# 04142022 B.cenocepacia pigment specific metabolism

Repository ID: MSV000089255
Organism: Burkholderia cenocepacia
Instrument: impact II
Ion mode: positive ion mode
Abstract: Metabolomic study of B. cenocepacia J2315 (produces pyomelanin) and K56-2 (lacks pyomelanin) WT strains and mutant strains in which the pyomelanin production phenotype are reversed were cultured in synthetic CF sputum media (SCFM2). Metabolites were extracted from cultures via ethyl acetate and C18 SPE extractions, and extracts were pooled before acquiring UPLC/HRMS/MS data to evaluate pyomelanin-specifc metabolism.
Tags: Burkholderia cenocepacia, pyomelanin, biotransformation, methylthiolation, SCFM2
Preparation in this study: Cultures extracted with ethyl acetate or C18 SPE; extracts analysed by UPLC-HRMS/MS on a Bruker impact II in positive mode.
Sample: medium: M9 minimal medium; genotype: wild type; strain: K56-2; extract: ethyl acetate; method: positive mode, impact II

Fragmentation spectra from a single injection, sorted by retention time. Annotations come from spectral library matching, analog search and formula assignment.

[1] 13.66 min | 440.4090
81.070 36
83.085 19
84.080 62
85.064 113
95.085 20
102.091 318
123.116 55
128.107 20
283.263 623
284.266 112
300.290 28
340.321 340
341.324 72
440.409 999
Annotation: Likely formula C27H53NO3 ([M+H]+, ion C27H54NO3+). (p = 0.95).
Possible structures for C27H53NO3 [M+H]+ (probability): CCCCCCCCCCCCCCCC(=O)OCCN1C(C)(C)CC(O)CC1(C)C (in silico) 0.20; not listed 0.80

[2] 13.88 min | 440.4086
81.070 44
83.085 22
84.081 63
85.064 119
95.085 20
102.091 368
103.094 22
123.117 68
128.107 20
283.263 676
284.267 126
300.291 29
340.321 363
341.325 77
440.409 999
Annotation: Fragments: 340.321 C21H42NO2+, 283.263 C18H35O2+, 102.091 C5H12NO+, 85.064 C5H9O+. Likely formula C27H53NO3 ([M+H]+, ion C27H54NO3+). (p = 0.95).
Possible structures for C27H53NO3 [M+H]+ (probability): CCCCCCCCCCCCCCCC(=O)OCCN1C(C)(C)CC(O)CC1(C)C (in silico) 0.20; not listed 0.80

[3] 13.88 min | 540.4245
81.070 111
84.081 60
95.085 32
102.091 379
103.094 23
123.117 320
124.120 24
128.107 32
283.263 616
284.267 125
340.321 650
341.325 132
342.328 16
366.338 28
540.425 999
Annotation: Peaks explained: 340.321 C21H42NO2+, 283.263 C18H35O2+, 102.091 C5H12NO+. Likely formula C31H57NO6 ([M+H]+, ion C31H58NO6+). (p = 0.95).
Possible structures for C31H57NO6 [M+H]+ (probability): CCCCCCCCCCCCCCCC(=O)OCCN1C(C)(C)CC(OC(=O)CCC(=O)O)CC1(C)C (in silico) 0.23; not listed 0.77

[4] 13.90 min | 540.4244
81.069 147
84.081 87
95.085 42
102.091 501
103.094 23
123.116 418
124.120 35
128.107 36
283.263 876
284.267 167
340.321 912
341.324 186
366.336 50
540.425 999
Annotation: Likely formula C31H57NO6 ([M+H]+, ion C31H58NO6+). (p = 0.95).
Possible structures for C31H57NO6 [M+H]+ (probability): CCCCCCCCCCCCCCCC(=O)OCCN1C(C)(C)CC(OC(=O)CCC(=O)O)CC1(C)C (in silico) 0.23; not listed 0.77

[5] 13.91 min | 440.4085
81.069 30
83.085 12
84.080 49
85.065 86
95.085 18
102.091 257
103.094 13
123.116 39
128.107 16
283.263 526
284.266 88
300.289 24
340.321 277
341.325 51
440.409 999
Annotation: Peaks explained: 340.321 C21H42NO2+, 283.263 C18H35O2+, 123.116 C9H15+, 102.091 C5H12NO+, 85.065 C5H9O+, 84.080 C5H10N+. Likely formula C27H53NO3 ([M+H]+, ion C27H54NO3+). (p = 0.95).
Possible structures for C27H53NO3 [M+H]+ (probability): CCCCCCCCCCCCCCCC(=O)OCCN1C(C)(C)CC(O)CC1(C)C (in silico) 0.20; not listed 0.80

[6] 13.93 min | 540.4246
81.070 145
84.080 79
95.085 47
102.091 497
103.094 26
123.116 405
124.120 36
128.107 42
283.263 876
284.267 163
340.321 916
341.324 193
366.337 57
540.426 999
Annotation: Likely formula C31H57NO6 ([M+H]+, ion C31H58NO6+). (p = 0.95).
Possible structures for C31H57NO6 [M+H]+ (probability): CCCCCCCCCCCCCCCC(=O)OCCN1C(C)(C)CC(OC(=O)CCC(=O)O)CC1(C)C (in silico) 0.23; not listed 0.77

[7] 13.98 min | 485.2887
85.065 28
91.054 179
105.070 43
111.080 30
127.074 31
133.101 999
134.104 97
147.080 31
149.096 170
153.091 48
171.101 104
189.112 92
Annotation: [M+H]+ of C29H40O6; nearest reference CCCc1ccc(C2OC(C(O)CO)C3OC(c4ccc(CCC)cc4)OC(CCC)C3O2)cc1, or a close isomer.

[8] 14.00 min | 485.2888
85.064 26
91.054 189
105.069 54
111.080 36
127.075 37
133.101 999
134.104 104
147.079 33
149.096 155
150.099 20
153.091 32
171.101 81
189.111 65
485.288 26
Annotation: Marker ions: 91.054 benzyl/tropylium. [M+H]+ of C29H40O6; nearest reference CCCc1ccc(C2OC(C(O)CO)C3OC(c4ccc(CCC)cc4)OC(CCC)C3O2)cc1, or a close isomer.

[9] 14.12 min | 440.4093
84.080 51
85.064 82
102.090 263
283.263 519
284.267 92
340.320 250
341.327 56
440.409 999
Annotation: Fragment formulas: 340.320 C21H42NO2+, 283.263 C18H35O2+, 102.090 C5H12NO+. Likely formula C27H53NO3 ([M+H]+, ion C27H54NO3+). (p = 0.93).
Possible structures for C27H53NO3 [M+H]+ (probability): CCCCCCCCCCCCCCCC(=O)OCCN1C(C)(C)CC(O)CC1(C)C (in silico) 0.21; not listed 0.79

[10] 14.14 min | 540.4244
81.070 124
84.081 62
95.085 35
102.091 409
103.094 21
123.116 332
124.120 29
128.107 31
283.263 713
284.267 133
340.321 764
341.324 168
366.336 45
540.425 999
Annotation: Assigned ions: 340.321 C21H42NO2+, 283.263 C18H35O2+. Likely formula C31H57NO6 ([M+H]+, ion C31H58NO6+). (p = 0.95).
Possible structures for C31H57NO6 [M+H]+ (probability): CCCCCCCCCCCCCCCC(=O)OCCN1C(C)(C)CC(OC(=O)CCC(=O)O)CC1(C)C (in silico) 0.23; not listed 0.77

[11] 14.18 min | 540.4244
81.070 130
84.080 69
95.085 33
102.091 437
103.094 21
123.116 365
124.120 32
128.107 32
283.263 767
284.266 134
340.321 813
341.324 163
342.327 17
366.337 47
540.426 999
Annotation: Main product ions: 340.321 C21H42NO2+, 283.263 C18H35O2+, 123.116 C9H15+, 102.091 C5H12NO+, 84.080 C5H10N+, 81.070 C6H9+. Likely formula C31H57NO6 ([M+H]+, ion C31H58NO6+). Class: Fatty Acyls. (p = 0.95).
Possible structures for C31H57NO6 [M+H]+ (probability): CCCCCCCCCCCCCCCC(=O)OCCN1C(C)(C)CC(OC(=O)CCC(=O)O)CC1(C)C (in silico) 0.23; not listed 0.77

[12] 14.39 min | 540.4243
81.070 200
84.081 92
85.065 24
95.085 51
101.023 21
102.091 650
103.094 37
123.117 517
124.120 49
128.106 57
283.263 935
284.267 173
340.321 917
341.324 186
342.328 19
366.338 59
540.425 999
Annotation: Likely formula C31H57NO6 ([M+H]+, ion C31H58NO6+). (p = 0.95).
Possible structures for C31H57NO6 [M+H]+ (probability): CCCCCCCCCCCCCCCC(=O)OCCN1C(C)(C)CC(OC(=O)CCC(=O)O)CC1(C)C (in silico) 0.23; not listed 0.77

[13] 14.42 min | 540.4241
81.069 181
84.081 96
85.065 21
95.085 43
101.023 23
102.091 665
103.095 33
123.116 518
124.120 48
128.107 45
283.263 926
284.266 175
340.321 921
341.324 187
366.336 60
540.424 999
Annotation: Likely formula C31H57NO6 ([M+H]+, ion C31H58NO6+). (p = 0.95).
Possible structures for C31H57NO6 [M+H]+ (probability): CCCCCCCCCCCCCCCC(=O)OCCN1C(C)(C)CC(OC(=O)CCC(=O)O)CC1(C)C (in silico) 0.23; not listed 0.77

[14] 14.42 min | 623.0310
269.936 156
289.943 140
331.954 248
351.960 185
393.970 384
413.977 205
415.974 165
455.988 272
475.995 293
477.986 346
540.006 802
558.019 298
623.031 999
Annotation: No annotation.

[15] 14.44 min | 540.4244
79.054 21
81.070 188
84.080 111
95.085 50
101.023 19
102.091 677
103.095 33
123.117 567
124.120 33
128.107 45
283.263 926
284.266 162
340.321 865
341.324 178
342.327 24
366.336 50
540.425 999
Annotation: Likely formula C31H57NO6 ([M+H]+, ion C31H58NO6+). (p = 0.95).
Possible structures for C31H57NO6 [M+H]+ (probability): CCCCCCCCCCCCCCCC(=O)OCCN1C(C)(C)CC(OC(=O)CCC(=O)O)CC1(C)C (in silico) 0.23; not listed 0.77

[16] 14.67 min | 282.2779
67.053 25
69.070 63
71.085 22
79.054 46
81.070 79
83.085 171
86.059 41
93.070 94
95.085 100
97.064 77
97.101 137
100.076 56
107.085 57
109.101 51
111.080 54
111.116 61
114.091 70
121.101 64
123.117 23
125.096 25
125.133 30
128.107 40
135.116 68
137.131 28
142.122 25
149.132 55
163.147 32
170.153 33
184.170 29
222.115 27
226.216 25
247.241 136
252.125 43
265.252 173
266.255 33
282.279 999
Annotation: Assigned ions: 265.252 C18H33O+, 247.241 C18H31+, 97.101 C7H13+, 95.085 C7H11+, 93.070 C7H9+, 83.085 C6H11+. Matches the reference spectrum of FA 18:1 amide: C18H35NO, ion [M+H]+.

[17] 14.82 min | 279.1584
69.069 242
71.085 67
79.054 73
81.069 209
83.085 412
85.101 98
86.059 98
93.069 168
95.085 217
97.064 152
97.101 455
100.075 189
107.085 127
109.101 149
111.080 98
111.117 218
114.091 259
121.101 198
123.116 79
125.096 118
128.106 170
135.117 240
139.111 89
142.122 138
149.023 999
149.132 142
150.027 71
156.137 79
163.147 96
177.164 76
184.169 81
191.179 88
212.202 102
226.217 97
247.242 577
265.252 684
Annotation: Likely formula C16H22O4 ([M+H]+, ion C16H23O4+). (p = 0.96).
Possible structures for C16H22O4 [M+H]+ (probability): Dibutyl phthalate, CCCCOC(=O)c1ccccc1C(=O)OCCCC 0.08; Diisobutyl phthalate, CC(C)COC(=O)c1ccccc1C(=O)OCC(C)C 0.06; not listed 0.86

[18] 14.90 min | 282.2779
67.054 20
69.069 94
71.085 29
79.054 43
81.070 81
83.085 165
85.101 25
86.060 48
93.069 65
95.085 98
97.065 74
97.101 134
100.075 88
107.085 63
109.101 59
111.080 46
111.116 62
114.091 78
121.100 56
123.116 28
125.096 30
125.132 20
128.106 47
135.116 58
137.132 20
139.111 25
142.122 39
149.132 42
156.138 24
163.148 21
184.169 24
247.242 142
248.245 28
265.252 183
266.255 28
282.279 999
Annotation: Lipid FA 18:1 amide (C18H35NO, [M+H]+), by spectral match. Double-bond position and branching are not determined.
